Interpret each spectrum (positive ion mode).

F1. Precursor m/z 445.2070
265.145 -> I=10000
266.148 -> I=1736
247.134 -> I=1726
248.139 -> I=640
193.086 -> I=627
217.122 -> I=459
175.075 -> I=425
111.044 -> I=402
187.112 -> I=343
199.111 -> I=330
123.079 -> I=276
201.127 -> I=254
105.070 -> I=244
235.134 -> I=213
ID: [M+H]+ of C21H32O10; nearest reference CC(C=CC1(O)C2(C)COC1(C)CC(OC1OC(CO)C(O)C(O)C1O)C2)=CC(=O)O, or a close isomer. Class: Lipids and lipid-like molecules / Prenol lipids. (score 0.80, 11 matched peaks). Observed at 2.8 min.
Annotated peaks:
111.044 C6H7O2+
187.112 C13H15O+
193.086 C11H13O3+
199.111 C14H15O+
217.122 C14H17O2+
235.134 C14H19O3+
247.134 C15H19O3+
265.145 C15H21O4+

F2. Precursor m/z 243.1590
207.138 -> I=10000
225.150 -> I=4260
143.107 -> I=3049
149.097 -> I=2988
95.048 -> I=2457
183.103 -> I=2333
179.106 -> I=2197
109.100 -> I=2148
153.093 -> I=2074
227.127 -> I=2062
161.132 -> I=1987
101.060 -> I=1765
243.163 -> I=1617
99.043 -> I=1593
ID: Ion C13H23O4+, likely [M+H]+ of C13H22O4; structure open. Estimated probability 0.91. Observed at 2.8 min.
Annotated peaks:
95.048 C6H7O+
101.060 C5H9O2+
143.107 C8H15O2+
149.097 C10H13O+
161.132 C12H17+
179.106 C11H15O2+
207.138 C13H19O2+
227.127 C12H19O4+

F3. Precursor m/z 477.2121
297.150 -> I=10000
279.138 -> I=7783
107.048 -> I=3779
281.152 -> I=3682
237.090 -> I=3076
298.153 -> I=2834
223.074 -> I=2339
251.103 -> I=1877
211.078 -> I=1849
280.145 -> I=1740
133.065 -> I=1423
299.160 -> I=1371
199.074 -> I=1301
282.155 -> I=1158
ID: Ion C25H33O9+, likely [M+H]+ of C25H32O9; structure open. Estimated probability 0.93. Observed at 3.5 min.
Annotated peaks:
107.048 C7H7O+
133.065 C9H9O+
199.074 C13H11O2+
223.074 C15H11O2+
237.090 C16H13O2+
279.138 C19H19O2+
280.145 C19H20O2+•
281.152 C19H21O2+
297.150 C19H21O3+

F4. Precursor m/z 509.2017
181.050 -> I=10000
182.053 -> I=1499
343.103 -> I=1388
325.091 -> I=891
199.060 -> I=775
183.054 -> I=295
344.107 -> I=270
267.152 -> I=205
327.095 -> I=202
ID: Ion C25H33O11+, likely [M+H]+ of C25H32O11; structure open. Likely class: Tannins. Estimated probability 0.98. Observed at 3.5 min.
Annotated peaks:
181.050 C9H9O4+
199.060 C9H11O5+
325.091 C15H17O8+
343.103 C15H19O9+

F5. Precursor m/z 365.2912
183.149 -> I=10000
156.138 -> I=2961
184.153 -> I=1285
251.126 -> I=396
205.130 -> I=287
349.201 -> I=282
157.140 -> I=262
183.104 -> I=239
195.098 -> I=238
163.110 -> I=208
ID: The ion is C20H37N4O2+. Estimated probability 0.97. Observed at 3.6 min.
Annotated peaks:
156.138 C9H18NO+
183.149 C10H19N2O+

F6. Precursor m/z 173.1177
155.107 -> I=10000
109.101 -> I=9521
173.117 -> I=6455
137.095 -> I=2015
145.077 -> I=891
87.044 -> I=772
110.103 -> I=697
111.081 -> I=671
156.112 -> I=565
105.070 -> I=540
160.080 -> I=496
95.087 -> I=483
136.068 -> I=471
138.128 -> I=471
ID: Ion C9H17O3+, likely [M+H]+ of C9H16O3; structure open. Estimated probability 0.91. Observed at 3.6 min.
Annotated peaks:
87.044 C4H7O2+
105.070 C8H9+
109.101 C8H13+
111.081 C7H11O+
137.095 C9H13O+
155.107 C9H15O2+
173.117 C9H17O3+ (precursor)

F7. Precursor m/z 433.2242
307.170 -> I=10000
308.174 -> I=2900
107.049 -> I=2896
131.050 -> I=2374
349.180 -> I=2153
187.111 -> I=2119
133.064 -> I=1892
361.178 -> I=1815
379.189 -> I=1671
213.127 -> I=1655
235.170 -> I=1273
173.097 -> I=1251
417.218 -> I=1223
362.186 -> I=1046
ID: Ion C24H33O7+, likely [M+H]+ of C24H32O7; structure open. Estimated probability 0.93. Observed at 3.8 min.
Annotated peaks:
107.049 C7H7O+
131.050 C9H7O+
133.064 C9H9O+
173.097 C12H13O+
187.111 C13H15O+
213.127 C15H17O+
235.170 C15H23O2+
307.170 C21H23O2+
349.180 C23H25O3+
361.178 C24H25O3+
362.186 C24H26O3+•
379.189 C24H27O4+

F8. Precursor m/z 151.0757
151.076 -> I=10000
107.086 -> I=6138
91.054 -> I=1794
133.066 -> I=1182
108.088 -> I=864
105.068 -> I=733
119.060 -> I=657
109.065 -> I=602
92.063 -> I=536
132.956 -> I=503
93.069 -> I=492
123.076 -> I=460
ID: The ion is C9H11O2+. Likely class: Benzene and substituted derivatives. Estimated probability 1.00. Observed at 4.2 min.
Annotated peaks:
91.054 C7H7+
107.086 C8H11+
109.065 C7H9O+
133.066 C9H9O+
151.076 C9H11O2+ (precursor)

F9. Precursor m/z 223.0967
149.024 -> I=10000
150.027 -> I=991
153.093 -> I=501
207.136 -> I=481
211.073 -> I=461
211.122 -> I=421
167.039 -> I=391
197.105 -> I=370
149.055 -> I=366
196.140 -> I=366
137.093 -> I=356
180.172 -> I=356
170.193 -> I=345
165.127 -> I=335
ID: Ion C12H15O4+, likely [M+H]+ of C12H14O4; structure open. Estimated probability 0.92. Observed at 4.5 min.
Annotated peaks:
149.024 C8H5O3+
Chance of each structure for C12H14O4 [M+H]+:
Diethyl phthalate, CCOC(=O)c1ccccc1C(=O)OCC 24%
Monobutyl phthalate, CCCCOC(=O)c1ccccc1C(=O)O 11%
other 65%

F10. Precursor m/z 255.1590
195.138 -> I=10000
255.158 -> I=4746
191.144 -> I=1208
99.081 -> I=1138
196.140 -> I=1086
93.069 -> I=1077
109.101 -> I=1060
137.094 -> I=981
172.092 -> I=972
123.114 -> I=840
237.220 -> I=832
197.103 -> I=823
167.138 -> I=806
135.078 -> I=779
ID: The ion is C14H23O4+. Estimated probability 0.93. Observed at 4.8 min.
Annotated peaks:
93.069 C7H9+
99.081 C6H11O+
109.101 C8H13+
191.144 C13H19O+
195.138 C12H19O2+
255.158 C14H23O4+ (precursor)

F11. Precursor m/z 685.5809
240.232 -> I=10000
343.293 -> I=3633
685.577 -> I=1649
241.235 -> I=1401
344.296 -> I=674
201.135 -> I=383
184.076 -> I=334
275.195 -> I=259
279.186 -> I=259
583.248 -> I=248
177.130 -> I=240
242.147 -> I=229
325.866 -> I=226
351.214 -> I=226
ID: The ion is C38H77N4O6+. Estimated probability 0.97. Observed at 5.1 min.
Annotated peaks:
240.232 C15H30NO+
343.293 C19H39N2O3+
685.577 C38H77N4O6+ (precursor)
Chance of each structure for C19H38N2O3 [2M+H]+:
Lauramidopropyl betaine, CCCCCCCCCCCC(=O)NCCC[N+](C)(C)CC(=O)[O-] 30%
other 70%

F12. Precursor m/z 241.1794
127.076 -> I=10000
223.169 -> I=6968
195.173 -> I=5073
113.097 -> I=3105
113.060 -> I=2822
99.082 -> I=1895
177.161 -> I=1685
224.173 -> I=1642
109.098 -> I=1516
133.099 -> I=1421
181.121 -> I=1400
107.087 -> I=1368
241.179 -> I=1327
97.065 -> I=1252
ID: The ion is C14H25O3+. Estimated probability 0.96. Observed at 5.3 min.
Annotated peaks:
97.065 C6H9O+
113.060 C6H9O2+
113.097 C7H13O+
127.076 C7H11O2+
223.169 C14H23O2+
241.179 C14H25O3+ (precursor)

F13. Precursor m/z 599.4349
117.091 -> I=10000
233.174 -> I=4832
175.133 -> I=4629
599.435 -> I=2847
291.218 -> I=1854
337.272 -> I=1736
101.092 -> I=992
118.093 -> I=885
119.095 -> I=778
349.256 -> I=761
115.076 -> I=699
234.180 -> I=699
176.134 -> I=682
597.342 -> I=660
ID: [M+H]+ of C30H62O11: PPG (10), CC(O)COC(C)COC(C)COC(C)COC(C)COC(C)COC(C)COC(C)COC(C)COC(C)CO, or an isomer much like it. Likely class: Organooxygen compounds. Estimated probability 0.91. Observed at 5.3 min.
Annotated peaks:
115.076 C6H11O2+
117.091 C6H13O2+
175.133 C9H19O3+
233.174 C12H25O4+
291.218 C15H31O5+
349.256 C18H37O6+
599.435 C30H63O11+ (precursor)
Chance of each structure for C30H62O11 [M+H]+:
PPG (10), CC(O)COC(C)COC(C)COC(C)COC(C)COC(C)COC(C)COC(C)COC(C)COC(C)CO 42%
CC(O)COC(C)COC(C)COC(C)COC(C)COCC(C)OCC(C)OCC(C)OCC(C)OCC(C)O 13%
other 45%

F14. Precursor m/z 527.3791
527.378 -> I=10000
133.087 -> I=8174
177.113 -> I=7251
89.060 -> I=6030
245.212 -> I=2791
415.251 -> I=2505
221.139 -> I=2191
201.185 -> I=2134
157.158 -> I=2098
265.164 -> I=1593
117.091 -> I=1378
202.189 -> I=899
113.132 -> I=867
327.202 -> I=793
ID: Ion C26H55O10+, likely [M+H]+ of C26H54O10; structure open. Likely class: Organooxygen compounds. Estimated probability 0.97. Observed at 5.5 min.
Annotated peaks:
89.060 C4H9O2+
113.132 C8H17+
117.091 C6H13O2+
133.087 C6H13O3+
157.158 C10H21O+
177.113 C8H17O4+
201.185 C12H25O2+
221.139 C10H21O5+
245.212 C14H29O3+
265.164 C12H25O6+
327.202 C14H31O8+
527.378 C26H55O10+ (precursor)
Chance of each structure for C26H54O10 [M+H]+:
CCCCCCCCOCCOCCOCCOCCOCCOCCOCCOCCOCCO 16%
other 84%

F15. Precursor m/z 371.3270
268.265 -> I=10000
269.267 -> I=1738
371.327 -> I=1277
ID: The ion is C21H43N2O3+. Estimated probability 0.94. Observed at 5.7 min.
Annotated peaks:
268.265 C17H34NO+
371.327 C21H43N2O3+ (precursor)

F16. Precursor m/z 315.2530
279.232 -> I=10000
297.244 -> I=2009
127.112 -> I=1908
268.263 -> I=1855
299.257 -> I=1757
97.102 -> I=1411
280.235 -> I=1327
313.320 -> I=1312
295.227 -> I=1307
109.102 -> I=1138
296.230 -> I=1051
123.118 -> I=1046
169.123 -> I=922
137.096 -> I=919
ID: Ion C18H35O4+, likely [M+H]+ of C18H34O4; structure open. Estimated probability 0.73. Observed at 5.8 min.
Annotated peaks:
97.102 C7H13+
109.102 C8H13+
127.112 C8H15O+
137.096 C9H13O+
169.123 C10H17O2+
279.232 C18H31O2+
297.244 C18H33O3+

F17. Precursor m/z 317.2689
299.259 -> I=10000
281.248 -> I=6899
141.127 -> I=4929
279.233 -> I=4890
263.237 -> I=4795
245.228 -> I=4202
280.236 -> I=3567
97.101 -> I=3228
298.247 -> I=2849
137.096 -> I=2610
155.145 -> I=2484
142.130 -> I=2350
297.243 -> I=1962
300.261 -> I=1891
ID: The ion is C18H37O4+. Likely class: Fatty Acyls. Estimated probability 1.00. Observed at 5.9 min.
Annotated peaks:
97.101 C7H13+
137.096 C9H13O+
141.127 C9H17O+
263.237 C18H31O+
281.248 C18H33O2+
299.259 C18H35O3+

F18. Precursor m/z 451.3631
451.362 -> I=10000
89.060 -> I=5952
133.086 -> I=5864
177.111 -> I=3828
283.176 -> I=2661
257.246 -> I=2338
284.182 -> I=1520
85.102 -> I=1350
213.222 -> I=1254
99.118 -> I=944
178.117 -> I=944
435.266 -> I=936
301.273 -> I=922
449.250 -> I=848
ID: Ion C24H51O7+, likely [M+H]+ of C24H50O7; structure open. Likely class: Organooxygen compounds. Estimated probability 0.93. Observed at 6.0 min.
Annotated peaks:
85.102 C6H13+
99.118 C7H15+
213.222 C14H29O+
257.246 C16H33O2+
283.176 C12H27O7+
301.273 C18H37O3+
451.362 C24H51O7+ (precursor)
Chance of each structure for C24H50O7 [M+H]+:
Hexaethylene glycol monododecyl ether, CCCCCCCCCCCCOCCOCCOCCOCCOCCOCCO 46%
other 54%

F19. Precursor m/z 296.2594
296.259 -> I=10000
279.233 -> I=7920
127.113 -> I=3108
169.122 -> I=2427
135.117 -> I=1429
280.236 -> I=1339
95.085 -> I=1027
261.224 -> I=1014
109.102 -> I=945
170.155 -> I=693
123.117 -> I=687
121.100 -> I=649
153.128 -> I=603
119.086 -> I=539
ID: The ion is C18H34NO2+. Estimated probability 0.98. Observed at 6.1 min.
Annotated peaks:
95.085 C7H11+
109.102 C8H13+
119.086 C9H11+
121.100 C9H13+
123.117 C9H15+
127.113 C8H15O+
135.117 C10H15+
153.128 C10H17O+
169.122 C10H17O2+
279.233 C18H31O2+
296.259 C18H34NO2+ (precursor)

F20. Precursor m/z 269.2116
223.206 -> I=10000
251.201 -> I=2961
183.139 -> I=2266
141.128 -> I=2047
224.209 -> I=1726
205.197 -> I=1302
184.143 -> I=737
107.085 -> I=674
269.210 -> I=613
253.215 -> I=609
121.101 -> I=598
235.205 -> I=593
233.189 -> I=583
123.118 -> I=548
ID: The ion is C16H29O3+. Estimated probability 0.98. Observed at 6.2 min.
Annotated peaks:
107.085 C8H11+
121.101 C9H13+
123.118 C9H15+
141.128 C9H17O+
183.139 C11H19O2+
223.206 C15H27O+
233.189 C16H25O+
251.201 C16H27O2+
269.210 C16H29O3+ (precursor)

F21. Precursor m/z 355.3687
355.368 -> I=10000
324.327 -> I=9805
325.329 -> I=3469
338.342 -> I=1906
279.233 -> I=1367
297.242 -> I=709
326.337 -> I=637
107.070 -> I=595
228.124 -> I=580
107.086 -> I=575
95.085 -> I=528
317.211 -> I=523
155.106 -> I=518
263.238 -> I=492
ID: The ion is C22H47N2O+. Estimated probability 0.92. Observed at 6.6 min.
Annotated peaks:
95.085 C7H11+
107.086 C8H11+
324.327 C21H42NO+
338.342 C22H44NO+
355.368 C22H47N2O+ (precursor)
Chance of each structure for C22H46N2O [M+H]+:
N-[3-(methylamino)propyl]octadecanamide, CCCCCCCCCCCCCCCCCC(=O)NCCCNC 10%
other 90%

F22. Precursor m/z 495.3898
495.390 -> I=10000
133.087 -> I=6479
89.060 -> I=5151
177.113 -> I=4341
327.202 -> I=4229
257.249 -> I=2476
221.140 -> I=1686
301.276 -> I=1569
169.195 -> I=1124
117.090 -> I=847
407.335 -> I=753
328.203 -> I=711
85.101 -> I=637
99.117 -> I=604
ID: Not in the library, but it fragments like Laureth-5 (CCCCCCCCCCCCOCCOCCOCCOCCOCCO) offset by +88.0524 = +C4H8O2. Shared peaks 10, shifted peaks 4. Likely C26H54O8, observed as [M+H]+. The formula is firmer than the structure. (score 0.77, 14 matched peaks). Observed at 6.9 min.
Annotated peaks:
85.101 C6H13+
89.060 C4H9O2+
99.117 C7H15+
117.090 C6H13O2+
133.087 C6H13O3+
169.195 C12H25+
177.113 C8H17O4+
221.140 C10H21O5+
257.249 C16H33O2+
327.202 C14H31O8+
407.335 C22H47O6+
495.390 C26H55O8+ (precursor)

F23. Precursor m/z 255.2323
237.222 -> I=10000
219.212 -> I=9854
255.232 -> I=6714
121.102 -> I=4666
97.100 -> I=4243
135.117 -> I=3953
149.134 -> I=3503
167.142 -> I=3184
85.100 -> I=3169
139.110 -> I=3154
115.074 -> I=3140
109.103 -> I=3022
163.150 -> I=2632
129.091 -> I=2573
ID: The ion is C16H31O2+. Estimated probability 1.00. Observed at 7.5 min.
Annotated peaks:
97.100 C7H13+
121.102 C9H13+
129.091 C7H13O2+
135.117 C10H15+
167.142 C11H19O+
219.212 C16H27+
237.222 C16H29O+
255.232 C16H31O2+ (precursor)

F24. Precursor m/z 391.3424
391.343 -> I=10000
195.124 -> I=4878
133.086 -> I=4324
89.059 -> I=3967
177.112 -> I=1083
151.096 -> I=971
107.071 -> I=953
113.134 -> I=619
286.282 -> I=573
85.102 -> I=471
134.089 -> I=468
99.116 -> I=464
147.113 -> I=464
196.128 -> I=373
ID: The ion is C22H47O5+. Likely class: Organooxygen compounds. Estimated probability 1.00. Observed at 7.7 min.
Annotated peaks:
85.102 C6H13+
99.116 C7H15+
107.071 C4H11O3+
151.096 C6H15O4+
195.124 C8H19O5+
391.343 C22H47O5+ (precursor)

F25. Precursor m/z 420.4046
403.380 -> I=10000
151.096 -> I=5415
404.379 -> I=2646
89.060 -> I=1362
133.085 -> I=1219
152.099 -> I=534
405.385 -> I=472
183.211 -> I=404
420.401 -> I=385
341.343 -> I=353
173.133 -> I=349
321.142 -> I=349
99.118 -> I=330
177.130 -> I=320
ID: Ion C24H54NO4+, likely [M+NH4]+ of C24H50O4; structure open. Estimated probability 0.96. Observed at 8.9 min.
Annotated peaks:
151.096 C6H15O4+
183.211 C13H27+
403.380 C24H51O4+
420.401 C24H54NO4+ (precursor)
Chance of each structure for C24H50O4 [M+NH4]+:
2-[2-(2-octadecoxyethoxy)ethoxy]ethanol, CCCCCCCCCCCCCCCCCCOCCOCCOCCO 50%
CC(C)CCCCCCCCCCCCCCCOCCOCCOCCO (in silico) 3%
other 47%

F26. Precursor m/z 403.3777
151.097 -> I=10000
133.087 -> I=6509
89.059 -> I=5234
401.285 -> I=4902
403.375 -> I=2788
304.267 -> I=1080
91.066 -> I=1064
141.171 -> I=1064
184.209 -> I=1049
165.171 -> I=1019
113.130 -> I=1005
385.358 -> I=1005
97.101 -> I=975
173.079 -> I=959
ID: Ion C24H51O4+, likely [M+H]+ of C24H50O4; structure open. Likely class: Organooxygen compounds. Estimated probability 0.90. Observed at 9.0 min.
Annotated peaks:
97.101 C7H13+
151.097 C6H15O4+
403.375 C24H51O4+ (precursor)
Chance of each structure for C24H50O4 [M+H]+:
2-[2-(2-octadecoxyethoxy)ethoxy]ethanol, CCCCCCCCCCCCCCCCCCOCCOCCOCCO 38%
1-[2-[2-(2-nonoxyethoxy)ethoxy]ethoxy]nonane, CCCCCCCCCOCCOCCOCCOCCCCCCCCC 4%
1-[2-[2-(2-hexoxyethoxy)ethoxy]ethoxy]dodecane, CCCCCCCCCCCCOCCOCCOCCOCCCCCC 4%
1-[2-[2-(2-octoxyethoxy)ethoxy]ethoxy]decane, CCCCCCCCCCOCCOCCOCCOCCCCCCCC 4%
other 50%

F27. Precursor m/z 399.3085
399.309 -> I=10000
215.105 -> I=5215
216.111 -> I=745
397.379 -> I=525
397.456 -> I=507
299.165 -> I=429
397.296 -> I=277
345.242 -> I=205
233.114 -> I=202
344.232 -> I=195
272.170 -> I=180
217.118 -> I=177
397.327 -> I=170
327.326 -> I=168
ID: Not annotated. Observed at 9.1 min.

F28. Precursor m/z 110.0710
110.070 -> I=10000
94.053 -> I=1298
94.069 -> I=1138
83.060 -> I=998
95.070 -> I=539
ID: Ion C5H8N3+, likely [M+H]+ of C5H7N3; structure open. Estimated probability 0.91. Observed at 9.9 min.
Annotated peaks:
83.060 C4H7N2+
94.053 C5H6N2+•
110.070 C5H8N3+ (precursor)
Chance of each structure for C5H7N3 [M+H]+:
1,3-diazepin-1-amine, NN1C=CC=CN=C1 18%
6-methylidenepyrimidin-1-amine, C=C1C=CN=CN1N 3%
other 79%

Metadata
Listed for the study as a whole: Homo sapiens, environmental samples
MS platform: maXis
Preparation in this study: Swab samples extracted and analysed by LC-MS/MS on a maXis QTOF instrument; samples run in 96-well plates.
Sample metadata: material: house wall surface
Data set: Amazon skin and environmental samples
Tags: Amazon, skin, environment
Accession: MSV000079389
